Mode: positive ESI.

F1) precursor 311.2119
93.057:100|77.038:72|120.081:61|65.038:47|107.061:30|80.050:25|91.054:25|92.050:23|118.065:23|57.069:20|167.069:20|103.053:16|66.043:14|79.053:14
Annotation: Ion formula C20H27N2O+; adduct and structure open. Confidence 0.97. Retention time: 136 s.

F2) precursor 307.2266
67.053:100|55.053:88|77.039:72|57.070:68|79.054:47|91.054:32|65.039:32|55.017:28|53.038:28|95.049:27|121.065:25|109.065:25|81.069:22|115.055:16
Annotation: Ion C19H31O3+, likely [M+H]+ of C19H30O3; structure open. Confidence 0.91. Retention time: 137 s.
Ranked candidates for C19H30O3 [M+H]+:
Oxandrolone, CC12COC(=O)CC1CCC1C2CCC2(C)C1CCC2(C)O 0.06
9-(3-methyl-5-pentylfuran-2-yl)non-8-enoic acid, CCCCCc1cc(C)c(C=CCCCCCCC(=O)O)o1 0.06
none of these 0.88

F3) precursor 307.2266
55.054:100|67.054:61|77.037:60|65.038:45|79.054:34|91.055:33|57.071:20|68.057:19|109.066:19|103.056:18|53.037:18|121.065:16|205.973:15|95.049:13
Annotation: Ion C19H31O3+, likely [M+H]+ of C19H30O3; structure open. Confidence 0.91. Retention time: 137 s.
Ranked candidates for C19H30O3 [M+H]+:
Oxandrolone, CC12COC(=O)CC1CCC1C2CCC2(C)C1CCC2(C)O 0.06
9-(3-methyl-5-pentylfuran-2-yl)non-8-enoic acid, CCCCCc1cc(C)c(C=CCCCCCCC(=O)O)o1 0.06
none of these 0.88

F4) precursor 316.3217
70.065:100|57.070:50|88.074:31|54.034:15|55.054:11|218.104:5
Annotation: Ion formula C19H42NO2+; adduct and structure open. Likely class: Fatty Acyls. Confidence 1.00. Retention time: 140 s.

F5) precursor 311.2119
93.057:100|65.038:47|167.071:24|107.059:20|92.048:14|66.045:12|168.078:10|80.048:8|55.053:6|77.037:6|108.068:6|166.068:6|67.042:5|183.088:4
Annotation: Ion formula C20H27N2O+; adduct and structure open. Likely class: Benzene and substituted derivatives. Confidence 0.98. Retention time: 146 s.

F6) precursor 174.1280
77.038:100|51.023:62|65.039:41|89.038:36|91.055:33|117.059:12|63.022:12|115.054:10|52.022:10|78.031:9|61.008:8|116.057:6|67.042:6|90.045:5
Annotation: Ion formula C12H16N+; adduct and structure open. Confidence 1.00. Retention time: 147 s.

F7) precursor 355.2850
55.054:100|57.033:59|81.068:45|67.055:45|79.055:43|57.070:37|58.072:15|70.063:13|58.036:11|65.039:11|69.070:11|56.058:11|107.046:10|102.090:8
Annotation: Ion formula C21H39O4+; adduct and structure open. Confidence 1.00. Retention time: 147 s.

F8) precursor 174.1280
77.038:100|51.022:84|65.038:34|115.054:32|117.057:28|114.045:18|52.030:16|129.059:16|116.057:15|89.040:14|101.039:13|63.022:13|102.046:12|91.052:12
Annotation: Tentative: 2,2,4-Trimethyl-1,2-dihydroquinoline (C12H15N, [M+H]+), CC1=CC(C)(C)Nc2ccccc21, or a close isomer. Belongs to Organoheterocyclic compounds / Quinolines and derivatives. Retention time: 147 s.

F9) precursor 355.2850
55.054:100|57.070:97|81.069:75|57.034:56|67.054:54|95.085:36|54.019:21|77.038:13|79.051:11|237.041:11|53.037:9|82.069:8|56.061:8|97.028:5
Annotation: Ion formula C21H39O4+; adduct and structure open. Confidence 1.00. Retention time: 147 s.

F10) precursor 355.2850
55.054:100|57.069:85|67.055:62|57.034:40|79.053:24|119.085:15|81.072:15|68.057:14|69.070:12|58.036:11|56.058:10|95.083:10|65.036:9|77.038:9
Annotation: Ion formula C21H39O4+; adduct and structure open. Confidence 1.00. Retention time: 147 s.

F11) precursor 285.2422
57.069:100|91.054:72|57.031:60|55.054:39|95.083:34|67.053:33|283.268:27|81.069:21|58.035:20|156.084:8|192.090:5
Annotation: Ion C17H33O3+, likely [M+H]+ of C17H32O3; structure open. Likely class: Fatty Acyls. Confidence 0.96. Retention time: 152 s.

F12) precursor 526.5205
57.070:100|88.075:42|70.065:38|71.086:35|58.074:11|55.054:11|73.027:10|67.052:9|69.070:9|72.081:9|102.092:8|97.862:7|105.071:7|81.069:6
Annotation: Ion formula C33H68NO3+; adduct and structure open. Confidence 0.96. Retention time: 152 s.

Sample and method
Species: Antarctic bacteria
Acquired on: Agilent QTOF
Study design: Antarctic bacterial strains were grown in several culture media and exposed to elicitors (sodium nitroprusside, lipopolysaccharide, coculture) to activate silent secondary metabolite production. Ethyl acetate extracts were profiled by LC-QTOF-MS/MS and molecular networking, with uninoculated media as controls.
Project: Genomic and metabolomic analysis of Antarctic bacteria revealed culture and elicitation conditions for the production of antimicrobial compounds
